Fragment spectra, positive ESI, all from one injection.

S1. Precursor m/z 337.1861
strong (>30%): 69.0339 [C4H5O+] 111.0442 [C6H7O2+] 129.0547 [C6H9O3+] 147.0654 [C6H11O4+] 165.0760 [C6H13O5+]
medium (5-30%): 57.0341 [C3H5O+] 61.0290 [C2H5O2+] 67.0547 [C5H7+] 70.0658 71.0495 [C4H7O+] 81.0337 [C5H5O+] 83.0494 [C5H7O+] 84.0810 85.0286 [C4H5O2+] 87.0442 [C4H7O2+] 95.0493 [C6H7O+] 97.0287 [C5H5O2+] 99.0442 [C5H7O2+] 103.0392 [C4H7O3+] 109.0285 [C6H5O2+] 109.1013 [C8H13+] 126.0915 127.0393 [C6H7O3+] 139.1118 [C9H15O+] 155.1068 [C9H15O2+] 157.1224 [C9H17O2+] 173.1175 [C9H17O3+] 283.1540 [C15H23O5+ (3 H2O lost)] 301.1650 [C15H25O6+ (2 H2O lost)]
weak (<5%): 55.0551 [C4H7+] 81.0705 [C6H9+] 86.0969 117.0550 120.0813 137.0971
Best formula C15H28O8 as [M+H]+; not identified further. RT 383 s.

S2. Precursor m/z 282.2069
strong (>30%): 182.1178 [C10H16NO2+] 224.1647 [C13H22NO2+ (C3H6O lost)] 282.2065 [C16H28NO3+ (precursor)]
medium (5-30%): 136.1123 [C9H14N+] 178.1593 [C12H20N+]
weak (<5%): 80.0497 [C5H6N+]
Formula C16H27NO3 ([M+H]+), rings plus double bonds: 4. No structure assigned. RT 385 s.

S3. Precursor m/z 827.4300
strong (>30%): 70.0655 [C4H8N+] 120.0809 [C8H10N+] 217.1338 [C13H17N2O+]
medium (5-30%): 84.0445 [C4H6NO+] 86.0966 [C5H12N+] 98.0601 [C5H8NO+] 101.0711 [C4H9N2O+] 126.0549 [C6H8NO2+] 148.0606 [C5H10NO4+] 167.1182 [C9H15N2O+] 181.0973 [C9H13N2O2+] 195.1133 [C10H15N2O2+] 209.0922 [C10H13N2O3+] 233.1652 [C14H21N2O+] 245.1318 342.1833 427.2693 455.2663
weak (<5%): 183.1492 208.1090 355.1594
Ion C40H59N8O11+, likely [M+H]+ of C40H58N8O11; structure open. RT 393 s.

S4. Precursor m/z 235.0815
strong (>30%): 63.0446 [C2H7O2+] 89.0599 [C4H9O2+] 91.0391 [C3H7O3+]
medium (5-30%): 117.0547 [C5H9O3+] 135.0653 [C5H11O4+]
weak (<5%): 145.0498 [C6H9O4+ (C3H6O3 lost)] 182.0339
Composition C9H15O7+; not identified further. RT 404 s.

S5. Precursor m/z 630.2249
strong (>30%): 89.0598 [C4H9O2+] 91.0391 [C3H7O3+] 117.0547 [C5H9O3+] 135.0652 [C5H11O4+] 145.0496 [C6H9O4+] 163.0602 [C6H11O5+] 189.0759 [C8H13O5+] 217.0709 [C9H13O6+] 324.1292 [C12H22NO9+]
medium (5-30%): 63.0445 [C2H7O2+] 70.0655 235.0814 [C9H15O7+] 261.0975 [C11H17O7+] 289.0909 [C12H17O8+] 307.1022 [C12H19O9+]
weak (<5%): 161.0809
Composition C24H40NO18+; not identified further. Class: Carboxylic acids and derivatives. RT 405 s.

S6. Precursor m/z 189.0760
strong (>30%): 55.0185 [C3H3O+] 73.0288 [C3H5O2+] 89.0598 [C4H9O2+] 117.0546 [C5H9O3+ (C3H4O2 lost)] 189.0759 [C8H13O5+ (precursor)]
medium (5-30%): 71.0495 [C4H7O+] 86.0967 91.0391 [C3H7O3+ (C5H6O2 lost)] 144.0445
weak (<5%): 105.0700 143.0856 145.0496 [C6H9O4+ (C2H4O lost)] 161.0961 171.1169
Precursor ion composition C8H13O5+; no structure assigned. Possibly an in-source product of S5. RT 406 s.

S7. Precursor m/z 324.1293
strong (>30%): 89.0599 [C4H9O2+] 91.0391 [C3H7O3+] 117.0547 [C5H9O3+] 135.0653 [C5H11O4+] 145.0497 [C6H9O4+] 163.0603 [C6H11O5+] 189.0759 [C8H13O5+] 217.0711 [C9H13O6+]
medium (5-30%): 63.0445 [C2H7O2+] 235.0814 [C9H15O7+ (C3H7NO2 lost)]
weak (<5%): 217.1073
Composition C12H22NO9+; not identified further. Class: Carboxylic acids and derivatives. RT 409 s.

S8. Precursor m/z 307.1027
strong (>30%): 63.0446 [C2H7O2+] 89.0599 [C4H9O2+] 91.0391 [C3H7O3+] 117.0547 [C5H9O3+] 135.0654 [C5H11O4+] 145.0497 [C6H9O4+] 163.0604 [C6H11O5+]
medium (5-30%): 120.0807 121.0648 [C8H9O+] 159.0810 [C11H11O+] 217.0707 [C9H13O6+ (C3H6O3 lost)] 289.1804
weak (<5%): 79.0544 86.0967 91.8920 109.0496 109.0648 119.0854 [C9H11+] 123.1168 189.0760 [C8H13O5+] 217.1069 233.0741
Composition C12H19O9+; not identified further. Class: Carboxylic acids and derivatives. RT 409 s.

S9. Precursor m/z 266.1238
strong (>30%): 105.0548 [C4H9O3+]
medium (5-30%): 77.0601 [C3H9O2+] 89.0599 [C4H9O2+] 131.0704 [C6H11O3+] 145.0497 [C6H9O4+] 177.0760 [C7H13O5+ (C3H7NO2 lost)]
weak (<5%): 149.0811
Composition C10H20NO7+; not identified further. Class: Carboxylic acids and derivatives. RT 413 s.

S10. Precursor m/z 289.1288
strong (>30%): 89.0599 [C4H9O2+] 145.0497 [C6H9O4+] 289.1286 [C13H21O7+ (precursor)]
medium (5-30%): 55.0548 [C4H7+] 91.0391 [C3H7O3+] 117.0548 [C5H9O3+] 248.1477
weak (<5%): 63.0446 120.0809 121.0843 135.0654
Tentative composition C13H21O7+. RT 420 s.

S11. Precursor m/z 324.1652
strong (>30%): 145.0860 [C7H13O3+] 217.1073 [C10H17O5+]
medium (5-30%): 73.0651 [C4H9O+] 89.0598 [C4H9O2+] 91.0391 [C3H7O3+] 117.0547 [C5H9O3+] 145.0497 [C6H9O4+] 289.1284 [C13H21O7+ (H2O + NH3 lost)]
weak (<5%): 135.0652
Composition C13H26NO8+; not identified further. RT 420 s.

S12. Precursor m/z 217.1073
strong (>30%): 89.0599 [C4H9O2+] 217.1074 [C10H17O5+ (precursor)]
medium (5-30%): 55.0548 [C4H7+] 63.0445 [C2H7O2+] 73.0652 [C4H9O+] 91.0392 [C3H7O3+] 145.0497 [C6H9O4+ (C4H8O lost)] 145.0860 [C7H13O3+ (C3H4O2 lost)]
weak (<5%): 96.9954 117.0548 [C5H9O3+]
The ion is best explained as C10H17O5+. May be an in-source fragment of S11. RT 421 s.

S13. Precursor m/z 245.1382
strong (>30%): 121.1014 [C9H13+] 163.1120 [C11H15O+ (CH6O4 lost)] 227.1282 [C12H19O4+ (H2O lost)] 245.1391 [C12H21O5+ (precursor)]
medium (5-30%): 67.0546 [C5H7+] 69.0702 [C5H9+] 70.0656 79.0545 [C6H7+] 81.0702 [C6H9+] 86.0967 93.0701 [C7H9+] 95.0858 [C7H11+] 107.0857 [C8H11+] 111.1171 [C8H15+] 119.0857 [C9H11+] 120.0808 135.1169 [C10H15+] 139.1120 [C9H15O+] 145.1013 [C11H13+] 149.0961 [C10H13O+ (C2H8O4 lost)] 169.0865 [C9H13O3+ (C3H8O2 lost)] 181.1226 [C11H17O2+ (CH2O2 + H2O lost)] 185.1175 [C10H17O3+ (C2H4O2 lost)] 191.1069 [C12H15O2+ (3 H2O lost)] 209.1169 [C12H17O3+ (2 H2O lost)]
weak (<5%): 83.0494 [C5H7O+] 89.0235 [C3H5O3+] 97.0652 [C6H9O+] 105.0704 [C8H9+] 107.0496 [C7H7O+] 125.0600 [C7H9O2+] 131.0855 [C10H11+] 139.0758 [C8H11O2+] 167.1070 [C10H15O2+ (C2H6O3 lost)] 173.0967 [C12H13O+ (H8O4 lost)] 197.1295
C12H21O5+ fits the precursor and fragments; [M+H]+ of C12H20O5. Structure not assigned. RT 428 s.

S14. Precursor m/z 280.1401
strong (>30%): 73.0652 [C4H9O+] 89.0599 [C4H9O2+] 91.0391 [C3H7O3+] 119.0704 [C5H11O3+]
medium (5-30%): 55.0550 [C4H7+] 63.0446 [C2H7O2+] 91.0756 [C4H11O2+] 117.0551 [C5H9O3+] 117.0911 [C6H13O2+] 135.0655 [C5H11O4+] 145.0497 [C6H9O4+] 145.0862 [C7H13O3+] 163.0608 [C6H11O5+] 163.0967 [C7H15O4+] 191.0922 [C8H15O5+ (C3H7NO2 lost)]
weak (<5%): 83.0497 173.0820 245.1031 [C11H17O6+ (H2O + NH3 lost)]
Ion C11H22NO7+, likely [M+NH4]+ of C11H18O7; structure open. RT 431 s.
Ranked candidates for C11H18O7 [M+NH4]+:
CCOC(=O)C(C)OC(=O)C(C)OC(=O)C(C)O (18%)
other (82%)

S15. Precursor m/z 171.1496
strong (>30%): 72.0447 [C3H6NO+ (C6H13N lost)] 89.0711 [C3H9N2O+ (C6H10 lost)] 171.1494 [C9H19N2O+ (precursor)]
medium (5-30%): 55.0548 [C4H7+] 83.0857 [C6H11+ (C3H8N2O lost)]
weak (<5%): 72.0810 97.0078 97.1012 111.0804 125.0961 130.0081 148.0185
Ion C9H19N2O+, likely [M+H]+ of C9H18N2O; structure open. RT 432 s.
Ranked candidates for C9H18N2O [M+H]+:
3-Cyclohexyl-1,1-dimethylurea, CN(C)C(=O)NC1CCCCC1 (50%)
other (50%)

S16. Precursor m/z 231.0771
strong (>30%): 185.0711 [C11H9N2O+ (CH2O2 lost)] 231.0768 [C12H11N2O3+ (precursor)]
medium (5-30%): 72.0812 86.0966 130.0651 [C9H8N+] 159.0918 [C10H11N2+ (C2O3 lost)] 188.0707 [C11H10NO2+ (HNCO lost)]
weak (<5%): 83.0492 [C5H7O+] 132.0808 146.0602 213.0655 [C12H9N2O2+ (H2O lost)]
Composition C12H11N2O3+; not identified further. RT 437 s.

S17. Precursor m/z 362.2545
strong (>30%): 81.0702 [C6H9+] 97.0650 [C6H9O+] 109.0650 [C7H9O+] 137.0963 [C9H13O+] 155.1067 [C9H15O2+] 273.1852 [C18H25O2+ (H11NO4 lost)] 291.1957 [C18H27O3+ (H9NO3 lost)] 309.2064 [C18H29O4+ (2 H2O + NH3 lost)]
medium (5-30%): 67.0547 [C5H7+] 69.0701 [C5H9+] 70.0656 79.0546 [C6H7+] 86.0967 93.0702 [C7H9+] 95.0857 [C7H11+] 97.1011 [C7H13+] 98.0965 107.0490 [C7H7O+] 107.0858 [C8H11+] 109.1014 [C8H13+] 116.0706 119.0857 [C9H11+] 121.1013 [C9H13+] 123.0807 [C8H11O+] 125.0960 [C8H13O+] 131.0856 [C10H11+] 144.0810 147.1169 [C11H15+] 163.1121 [C11H15O+] 173.1178 [C9H17O3+] 182.0598 189.1126 [C9H17O4+] 193.1230 [C12H17O2+] 195.1379 [C12H19O2+] 212.1644 [C12H22NO2+] 263.2007 [C17H27O2+ (CH9NO4 lost)]
Composition C18H36NO6+; not identified further. RT 441 s.

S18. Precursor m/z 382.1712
strong (>30%): 131.0704 [C6H11O3+] 203.0915 [C9H15O5+]
medium (5-30%): 59.0496 [C3H7O+] 89.0599 [C4H9O2+] 275.1130 [C12H19O7+]
weak (<5%): 70.0656 145.0498 293.1233 [C12H21O8+ (C3H7NO2 lost)]
Ion C15H28NO10+, likely [M+NH4]+ of C15H24O10; structure open. Class: Carboxylic acids and derivatives. RT 446 s.
Ranked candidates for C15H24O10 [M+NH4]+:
CC(O)C(=O)OC(C)C(=O)OCCCOC(=O)C(C)OC(=O)C(C)O (35%)
CC(COC(=O)C(C)OC(=O)C(C)O)OC(=O)C(C)OC(=O)C(C)O (in silico) (9%)
other (56%)

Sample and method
Source given for the study: 818|Bacteroides thetaiotaomicron
Acquired on: Q Exactive
Preparation in this study: Anaerobic culture, C18 SPE extraction, methanol-water (1:1); reverse phase C18 LC-MS/MS on Q Exactive, positive electrospray ionization; amitriptyline internal standard.
Sample: extract: C18 SPE, methanol-water (1:1); treatment: Pickles extract; method: C18 reverse phase, positive mode, Q Exactive; time: 0 h; medium: PSB
Study: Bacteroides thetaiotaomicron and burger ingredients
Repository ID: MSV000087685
